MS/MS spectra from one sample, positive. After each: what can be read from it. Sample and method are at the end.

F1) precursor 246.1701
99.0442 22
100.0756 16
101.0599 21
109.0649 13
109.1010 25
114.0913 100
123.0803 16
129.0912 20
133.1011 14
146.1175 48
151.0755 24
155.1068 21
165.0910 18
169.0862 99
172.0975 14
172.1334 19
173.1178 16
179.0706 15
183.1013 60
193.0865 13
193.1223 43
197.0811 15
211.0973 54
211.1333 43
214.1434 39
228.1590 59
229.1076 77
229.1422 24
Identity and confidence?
The ion is C12H24NO4+. RT = 268 s.
Assigned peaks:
  99.0442 C5H7O2+ (loss of C7H17NO2)
  101.0599 C5H9O2+ (loss of C7H15NO2)
  109.0649 C7H9O+ (loss of C5H15NO3)
  109.1010 C8H13+ (loss of C4H11NO4)
  123.0803 C8H11O+ (loss of C4H13NO3)
  129.0912 C7H13O2+ (loss of C5H11NO2)
  133.1011 C10H13+ (loss of C2H11NO4)
  151.0755 C9H11O2+ (loss of C3H13NO2)
  155.1068 C9H15O2+ (loss of C3H9NO2)
  165.0910 C10H13O2+ (loss of C2H11NO2)
  169.0862 C9H13O3+ (loss of C3H11NO)
  172.0975 C8H14NO3+ (loss of C4H10O)
  172.1334 C9H18NO2+ (loss of C3H6O2)
  173.1178 C9H17O3+ (loss of C3H7NO)
  183.1013 C10H15O3+ (loss of C2H9NO)
  193.1223 C12H17O2+ (loss of 2 H2O + NH3)
  211.1333 C12H19O3+ (loss of H2O + NH3)
  214.1434 C11H20NO3+ (loss of CH4O)
  228.1590 C12H22NO3+ (loss of H2O)

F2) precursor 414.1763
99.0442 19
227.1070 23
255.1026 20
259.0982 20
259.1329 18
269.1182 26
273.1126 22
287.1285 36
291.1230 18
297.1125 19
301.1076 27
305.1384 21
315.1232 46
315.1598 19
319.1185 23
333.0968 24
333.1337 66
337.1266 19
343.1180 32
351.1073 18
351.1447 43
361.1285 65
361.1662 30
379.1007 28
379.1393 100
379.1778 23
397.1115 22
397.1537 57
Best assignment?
Likely formula C19H24O9 ([M+NH4]+, ion C19H28NO9+). RT = 265 s.
Assigned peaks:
  99.0442 C5H7O2+
  227.1070 C15H15O2+ (loss of C4H13NO7)
  255.1026 C16H15O3+ (loss of C3H13NO6)
  259.1329 C16H19O3+ (loss of C3H9NO6)
  269.1182 C17H17O3+ (loss of C2H11NO6)
  273.1126 C16H17O4+ (loss of C3H11NO5)
  287.1285 C17H19O4+ (loss of C2H9NO5)
  291.1230 C16H19O5+ (loss of C3H9NO4)
  297.1125 C18H17O4+ (loss of CH11NO5)
  301.1076 C17H17O5+ (loss of C2H11NO4)
  305.1384 C17H21O5+ (loss of C2H7NO4)
  315.1232 C18H19O5+ (loss of CH9NO4)
  319.1185 C17H19O6+ (loss of C2H9NO3)
  333.0968 C17H17O7+ (loss of C2H11NO2)
  333.1337 C18H21O6+ (loss of CH7NO3)
  343.1180 C19H19O6+ (loss of H9NO3)
  351.1073 C17H19O8+ (loss of C2H9NO)
  351.1447 C18H23O7+ (loss of CH5NO2)
  361.1285 C19H21O7+ (loss of 2 H2O + NH3)
  379.1393 C19H23O8+ (loss of H2O + NH3)

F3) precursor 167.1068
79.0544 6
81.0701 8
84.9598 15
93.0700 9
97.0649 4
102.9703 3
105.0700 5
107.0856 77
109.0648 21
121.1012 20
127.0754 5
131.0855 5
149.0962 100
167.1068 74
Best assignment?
The ion is C10H15O2+. RT = 277 s.
Assigned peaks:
  79.0544 C6H7+ (loss of C4H8O2)
  81.0701 C6H9+ (loss of C4H6O2)
  93.0700 C7H9+ (loss of C3H6O2)
  105.0700 C8H9+ (loss of C2H6O2)
  107.0856 C8H11+ (loss of C2H4O2)
  109.0648 C7H9O+ (loss of C3H6O)
  121.1012 C9H13+ (loss of CH2O2)
  127.0754 C7H11O2+ (loss of C3H4)
  131.0855 C10H11+ (loss of 2 H2O)
  149.0962 C10H13O+ (loss of H2O)
  167.1068 C10H15O2+ precursor

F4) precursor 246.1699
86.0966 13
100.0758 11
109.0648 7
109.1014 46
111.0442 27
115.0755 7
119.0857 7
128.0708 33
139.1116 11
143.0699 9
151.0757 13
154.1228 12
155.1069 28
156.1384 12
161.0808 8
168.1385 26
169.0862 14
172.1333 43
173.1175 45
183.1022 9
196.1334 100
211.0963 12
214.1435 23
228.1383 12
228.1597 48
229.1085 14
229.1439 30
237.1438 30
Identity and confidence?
The ion is C12H24NO4+. RT = 280 s.
Assigned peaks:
  86.0966 C5H12N+ (loss of C7H12O4)
  100.0758 C5H10NO+ (loss of C7H14O3)
  109.0648 C7H9O+ (loss of C5H15NO3)
  109.1014 C8H13+ (loss of C4H11NO4)
  111.0442 C6H7O2+ (loss of C6H17NO2)
  115.0755 C6H11O2+ (loss of C6H13NO2)
  119.0857 C9H11+ (loss of C3H13NO4)
  128.0708 C6H10NO2+ (loss of C6H14O2)
  139.1116 C9H15O+ (loss of C3H9NO3)
  143.0699 C7H11O3+ (loss of C5H13NO)
  151.0757 C9H11O2+ (loss of C3H13NO2)
  154.1228 C9H16NO+ (loss of C3H8O3)
  155.1069 C9H15O2+ (loss of C3H9NO2)
  156.1384 C9H18NO+ (loss of C3H6O3)
  161.0808 C7H13O4+ (loss of C5H11N)
  168.1385 C10H18NO+ (loss of C2H6O3)
  169.0862 C9H13O3+ (loss of C3H11NO)
  172.1333 C9H18NO2+ (loss of C3H6O2)
  173.1175 C9H17O3+ (loss of C3H7NO)
  183.1022 C10H15O3+ (loss of C2H9NO)
  196.1334 C11H18NO2+ (loss of CH6O2)
  214.1435 C11H20NO3+ (loss of CH4O)
  228.1597 C12H22NO3+ (loss of H2O)
  229.1439 C12H21O4+ (loss of NH3)

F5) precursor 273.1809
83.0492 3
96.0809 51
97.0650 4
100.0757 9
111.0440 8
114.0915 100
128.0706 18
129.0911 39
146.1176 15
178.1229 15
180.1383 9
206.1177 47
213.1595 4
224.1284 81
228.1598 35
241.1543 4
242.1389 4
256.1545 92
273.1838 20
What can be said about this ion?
Likely formula C13H24N2O4 ([M+H]+, ion C13H25N2O4+). Class: Fatty Acyls. RT = 266 s.
Assigned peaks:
  96.0809 C6H10N+ (loss of C7H15NO4)
  97.0650 C6H9O+ (loss of C7H16N2O3)
  100.0757 C5H10NO+ (loss of C8H15NO3)
  111.0440 C6H7O2+ (loss of C7H18N2O2)
  114.0915 C6H12NO+ (loss of C7H13NO3)
  128.0706 C6H10NO2+ (loss of C7H15NO2)
  129.0911 C7H13O2+ (loss of C6H12N2O2)
  146.1176 C7H16NO2+ (loss of C6H9NO2)
  178.1229 C11H16NO+ (loss of C2H9NO3)
  180.1383 C11H18NO+ (loss of C2H7NO3)
  206.1177 C12H16NO2+ (loss of CH9NO2)
  224.1284 C12H18NO3+ (loss of CH7NO)
  228.1598 C12H22NO3+ (loss of CH3NO)
  241.1543 C12H21N2O3+ (loss of CH4O)
  256.1545 C13H22NO4+ (loss of NH3)
  273.1838 C13H25N2O4+ precursor
Possible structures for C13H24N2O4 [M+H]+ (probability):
  0.19 COC(=O)CCCCCNC(=O)CCCCC(N)=O (in silico)
  0.81 not listed

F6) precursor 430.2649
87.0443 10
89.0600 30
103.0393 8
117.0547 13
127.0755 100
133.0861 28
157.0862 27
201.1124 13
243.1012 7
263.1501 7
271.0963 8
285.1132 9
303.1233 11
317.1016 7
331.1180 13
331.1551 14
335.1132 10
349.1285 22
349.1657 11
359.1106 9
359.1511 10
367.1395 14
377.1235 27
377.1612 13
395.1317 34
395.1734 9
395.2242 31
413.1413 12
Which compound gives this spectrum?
Likely formula C18H36O10 ([M+NH4]+, ion C18H40NO10+). RT = 275 s.
Assigned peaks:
  87.0443 C4H7O2+
  89.0600 C4H9O2+
  103.0393 C4H7O3+
  117.0547 C5H9O3+
  127.0755 C7H11O2+
  133.0861 C6H13O3+
  157.0862 C8H13O3+
  201.1124 C10H17O4+

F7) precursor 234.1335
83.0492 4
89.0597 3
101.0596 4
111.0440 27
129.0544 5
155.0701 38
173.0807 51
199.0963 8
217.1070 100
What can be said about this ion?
The ion is C10H20NO5+. RT = 283 s.
Assigned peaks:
  83.0492 C5H7O+ (loss of C5H13NO4)
  101.0596 C5H9O2+ (loss of C5H11NO3)
  111.0440 C6H7O2+ (loss of C4H13NO3)
  129.0544 C6H9O3+ (loss of C4H11NO2)
  155.0701 C8H11O3+ (loss of C2H9NO2)
  173.0807 C8H13O4+ (loss of C2H7NO)
  199.0963 C10H15O4+ (loss of H2O + NH3)
  217.1070 C10H17O5+ (loss of NH3)

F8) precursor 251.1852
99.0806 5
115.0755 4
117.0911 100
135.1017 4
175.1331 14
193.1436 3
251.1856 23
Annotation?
The ion is C12H27O5+. Class: Organooxygen compounds. RT = 280 s.
Assigned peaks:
  99.0806 C6H11O+ (loss of C6H16O4)
  117.0911 C6H13O2+ (loss of C6H14O3)
  135.1017 C6H15O3+ (loss of C6H12O2)
  175.1331 C9H19O3+ (loss of C3H8O2)
  251.1856 C12H27O5+ precursor

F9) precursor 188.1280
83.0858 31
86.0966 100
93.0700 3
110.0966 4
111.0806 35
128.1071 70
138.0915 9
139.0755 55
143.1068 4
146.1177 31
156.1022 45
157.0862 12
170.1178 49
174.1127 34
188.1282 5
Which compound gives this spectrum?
Likely formula C9H17NO3 ([M+H]+, ion C9H18NO3+). RT = 281 s.
Assigned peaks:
  83.0858 C6H11+ (loss of C3H7NO3)
  86.0966 C5H12N+ (loss of C4H6O3)
  111.0806 C7H11O+ (loss of C2H7NO2)
  128.1071 C7H14NO+ (loss of C2H4O2)
  138.0915 C8H12NO+ (loss of CH6O2)
  139.0755 C8H11O2+ (loss of CH7NO)
  146.1177 C7H16NO2+ (loss of C2H2O)
  156.1022 C8H14NO2+ (loss of CH4O)
  157.0862 C8H13O3+ (loss of CH5N)
  170.1178 C9H16NO2+ (loss of H2O)
  174.1127 C8H16NO3+ (loss of CH2)
  188.1282 C9H18NO3+ precursor

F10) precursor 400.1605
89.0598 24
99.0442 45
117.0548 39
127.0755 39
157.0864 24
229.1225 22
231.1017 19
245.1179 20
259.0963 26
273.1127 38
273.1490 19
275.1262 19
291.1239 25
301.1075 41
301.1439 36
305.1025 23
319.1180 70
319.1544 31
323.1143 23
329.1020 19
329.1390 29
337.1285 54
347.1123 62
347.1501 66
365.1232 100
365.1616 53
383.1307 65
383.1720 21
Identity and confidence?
Likely formula C18H22O9 ([M+NH4]+, ion C18H26NO9+). RT = 267 s.
Assigned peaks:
  89.0598 C4H9O2+
  99.0442 C5H7O2+
  117.0548 C5H9O3+
  127.0755 C7H11O2+
  157.0864 C8H13O3+
  229.1225 C15H17O2+ (loss of C3H9NO7)
  231.1017 C14H15O3+ (loss of C4H11NO6)
  245.1179 C15H17O3+ (loss of C3H9NO6)
  259.0963 C15H15O4+ (loss of C3H11NO5)
  273.1127 C16H17O4+ (loss of C2H9NO5)
  273.1490 C17H21O3+ (loss of CH5NO6)
  291.1239 C16H19O5+ (loss of C2H7NO4)
  301.1075 C17H17O5+ (loss of CH9NO4)
  305.1025 C16H17O6+ (loss of C2H9NO3)
  319.1180 C17H19O6+ (loss of CH7NO3)
  329.1020 C18H17O6+ (loss of H9NO3)
  337.1285 C17H21O7+ (loss of CH5NO2)
  347.1123 C18H19O7+ (loss of 2 H2O + NH3)
  365.1232 C18H21O8+ (loss of H2O + NH3)

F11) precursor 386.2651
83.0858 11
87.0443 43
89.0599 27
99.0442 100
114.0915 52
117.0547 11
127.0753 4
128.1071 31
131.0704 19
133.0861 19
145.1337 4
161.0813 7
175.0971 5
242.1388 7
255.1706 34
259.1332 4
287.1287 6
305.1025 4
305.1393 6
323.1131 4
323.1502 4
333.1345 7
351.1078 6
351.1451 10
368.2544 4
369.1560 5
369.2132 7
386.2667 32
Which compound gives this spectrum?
Best ion formula, uncertain: C19H36N3O5+. RT = 270 s.
Assigned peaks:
  83.0858 C6H11+
  87.0443 C4H7O2+
  99.0442 C5H7O2+
  114.0915 C6H12NO+
  117.0547 C5H9O3+
  128.1071 C7H14NO+
  131.0704 C6H11O3+
  145.1337 C7H17N2O+
  161.0813 C7H13O4+
  175.0971 C8H15O4+
  242.1388 C12H20NO4+ (loss of C7H16N2O)
  255.1706 C13H23N2O3+ (loss of C6H13NO2)
  368.2544 C19H34N3O4+ (loss of H2O)
  386.2667 C19H36N3O5+ precursor

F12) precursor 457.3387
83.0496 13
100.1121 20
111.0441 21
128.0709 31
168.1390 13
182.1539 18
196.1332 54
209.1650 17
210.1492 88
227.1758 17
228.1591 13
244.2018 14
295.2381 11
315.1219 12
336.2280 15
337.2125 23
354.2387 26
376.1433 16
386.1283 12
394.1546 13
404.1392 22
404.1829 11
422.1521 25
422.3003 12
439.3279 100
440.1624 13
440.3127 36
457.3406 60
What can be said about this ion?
Likely formula C23H44N4O5 ([M+H]+, ion C23H45N4O5+). RT = 264 s.
Assigned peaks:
  83.0496 C5H7O+
  100.1121 C6H14N+
  111.0441 C6H7O2+
  128.0709 C6H10NO2+
  168.1390 C10H18NO+
  182.1539 C11H20NO+
  196.1332 C11H18NO2+
  209.1650 C12H21N2O+
  210.1492 C12H20NO2+
  227.1758 C12H23N2O2+
  228.1591 C12H22NO3+
  244.2018 C12H26N3O2+
  295.2381 C17H31N2O2+ (loss of C6H14N2O3)
  354.2387 C18H32N3O4+ (loss of C5H13NO)
  439.3279 C23H43N4O4+ (loss of H2O)
  440.3127 C23H42N3O5+ (loss of NH3)
  457.3406 C23H45N4O5+ precursor

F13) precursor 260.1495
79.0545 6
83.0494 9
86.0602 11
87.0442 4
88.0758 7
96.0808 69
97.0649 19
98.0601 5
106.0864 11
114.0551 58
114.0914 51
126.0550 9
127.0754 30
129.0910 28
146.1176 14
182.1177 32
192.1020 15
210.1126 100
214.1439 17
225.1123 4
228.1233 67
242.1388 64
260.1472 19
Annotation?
Likely formula C12H21NO5 ([M+H]+, ion C12H22NO5+). Class: Fatty Acyls. RT = 276 s.
Assigned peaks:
  79.0545 C6H7+ (loss of C6H15NO5)
  83.0494 C5H7O+ (loss of C7H15NO4)
  86.0602 C4H8NO+ (loss of C8H14O4)
  88.0758 C4H10NO+ (loss of C8H12O4)
  96.0808 C6H10N+ (loss of C6H12O5)
  97.0649 C6H9O+ (loss of C6H13NO4)
  98.0601 C5H8NO+ (loss of C7H14O4)
  106.0864 C4H12NO2+ (loss of C8H10O3)
  114.0551 C5H8NO2+ (loss of C7H14O3)
  114.0914 C6H12NO+ (loss of C6H10O4)
  126.0550 C6H8NO2+ (loss of C6H14O3)
  127.0754 C7H11O2+ (loss of C5H11NO3)
  129.0910 C7H13O2+ (loss of C5H9NO3)
  146.1176 C7H16NO2+ (loss of C5H6O3)
  182.1177 C10H16NO2+ (loss of C2H6O3)
  192.1020 C11H14NO2+ (loss of CH8O3)
  210.1126 C11H16NO3+ (loss of CH6O2)
  214.1439 C11H20NO3+ (loss of CH2O2)
  228.1233 C11H18NO4+ (loss of CH4O)
  242.1388 C12H20NO4+ (loss of H2O)
  260.1472 C12H22NO5+ precursor

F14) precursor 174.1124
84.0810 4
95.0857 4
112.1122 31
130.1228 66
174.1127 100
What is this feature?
The ion is C8H16NO3+. May be an in-source fragment. RT = 281 s.
Assigned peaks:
  84.0810 C5H10N+ (loss of C3H6O3)
  95.0857 C7H11+ (loss of CH5NO3)
  112.1122 C7H14N+ (loss of CH2O3)
  130.1228 C7H16NO+ (loss of CO2)
  174.1127 C8H16NO3+ precursor

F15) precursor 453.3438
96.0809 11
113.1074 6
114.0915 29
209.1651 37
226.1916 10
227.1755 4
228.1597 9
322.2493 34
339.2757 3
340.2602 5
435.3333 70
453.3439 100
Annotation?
The ion is C24H45N4O4+. Class: Lactams. RT = 266 s.
Assigned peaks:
  96.0809 C6H10N+
  113.1074 C6H13N2+
  114.0915 C6H12NO+
  209.1651 C12H21N2O+
  226.1916 C12H24N3O+
  227.1755 C12H23N2O2+
  228.1597 C12H22NO3+
  322.2493 C18H32N3O2+ (loss of C6H13NO2)
  339.2757 C18H35N4O2+ (loss of C6H10O2)
  340.2602 C18H34N3O3+ (loss of C6H11NO)
  435.3333 C24H43N4O3+ (loss of H2O)
  453.3439 C24H45N4O4+ precursor

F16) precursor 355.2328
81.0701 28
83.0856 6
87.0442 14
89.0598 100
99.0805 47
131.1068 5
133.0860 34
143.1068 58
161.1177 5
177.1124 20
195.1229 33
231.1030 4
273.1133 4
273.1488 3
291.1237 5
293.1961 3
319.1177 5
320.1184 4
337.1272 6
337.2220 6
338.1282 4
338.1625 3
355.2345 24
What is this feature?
Likely formula C16H34O8 ([M+H]+, ion C16H35O8+). RT = 269 s.
Assigned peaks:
  81.0701 C6H9+
  83.0856 C6H11+
  87.0442 C4H7O2+
  89.0598 C4H9O2+
  99.0805 C6H11O+
  131.1068 C7H15O2+
  133.0860 C6H13O3+
  143.1068 C8H15O2+
  161.1177 C8H17O3+ (loss of C8H18O5)
  177.1124 C8H17O4+ (loss of C8H18O4)
  195.1229 C8H19O5+ (loss of C8H16O3)
  337.2220 C16H33O7+ (loss of H2O)
  355.2345 C16H35O8+ precursor

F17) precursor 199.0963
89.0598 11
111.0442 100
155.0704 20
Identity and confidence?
The ion is C10H15O4+. RT = 284 s.
Assigned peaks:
  89.0598 C4H9O2+ (loss of C6H6O2)
  111.0442 C6H7O2+ (loss of C4H8O2)
  155.0704 C8H11O3+ (loss of C2H4O)

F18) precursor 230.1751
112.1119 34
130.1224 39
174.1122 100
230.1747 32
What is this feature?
The ion is C12H24NO3+. Class: Piperidines. RT = 278 s.
Assigned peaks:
  112.1119 C7H14N+ (loss of C5H10O3)
  130.1224 C7H16NO+ (loss of C5H8O2)
  174.1122 C8H16NO3+ (loss of C4H8)
  230.1747 C12H24NO3+ precursor

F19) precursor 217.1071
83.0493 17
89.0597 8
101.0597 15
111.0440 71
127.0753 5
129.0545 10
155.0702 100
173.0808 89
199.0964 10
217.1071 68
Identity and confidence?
The ion is C10H17O5+. RT = 283 s.
Assigned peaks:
  83.0493 C5H7O+ (loss of C5H10O4)
  89.0597 C4H9O2+ (loss of C6H8O3)
  101.0597 C5H9O2+ (loss of C5H8O3)
  111.0440 C6H7O2+ (loss of C4H10O3)
  127.0753 C7H11O2+ (loss of C3H6O3)
  129.0545 C6H9O3+ (loss of C4H8O2)
  155.0702 C8H11O3+ (loss of C2H6O2)
  173.0808 C8H13O4+ (loss of C2H4O)
  199.0964 C10H15O4+ (loss of H2O)
  217.1071 C10H17O5+ precursor

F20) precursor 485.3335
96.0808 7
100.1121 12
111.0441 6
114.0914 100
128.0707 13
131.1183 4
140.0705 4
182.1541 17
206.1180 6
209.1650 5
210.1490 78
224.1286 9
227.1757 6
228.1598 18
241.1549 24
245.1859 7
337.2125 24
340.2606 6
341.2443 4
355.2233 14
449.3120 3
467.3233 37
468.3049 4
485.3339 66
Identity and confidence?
Likely formula C24H44N4O6 ([M+H]+, ion C24H45N4O6+). RT = 268 s.
Assigned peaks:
  96.0808 C6H10N+
  100.1121 C6H14N+
  111.0441 C6H7O2+
  114.0914 C6H12NO+
  128.0707 C6H10NO2+
  140.0705 C7H10NO2+
  182.1541 C11H20NO+
  206.1180 C12H16NO2+
  209.1650 C12H21N2O+
  210.1490 C12H20NO2+
  224.1286 C12H18NO3+
  227.1757 C12H23N2O2+
  228.1598 C12H22NO3+
  241.1549 C12H21N2O3+
  245.1859 C12H25N2O3+
  337.2125 C18H29N2O4+ (loss of C6H16N2O2)
  340.2606 C18H34N3O3+ (loss of C6H11NO3)
  341.2443 C18H33N2O4+ (loss of C6H12N2O2)
  355.2233 C18H31N2O5+ (loss of C6H14N2O)
  467.3233 C24H43N4O5+ (loss of H2O)
  485.3339 C24H45N4O6+ precursor

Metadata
Source given for the study: environmental samples
Mass spectrometer: Q Exactive
This injection: material: reef water dissolved organic matter; setting: coral reef
Study: Moorea2021 Diel PearlJam Recharge
Repository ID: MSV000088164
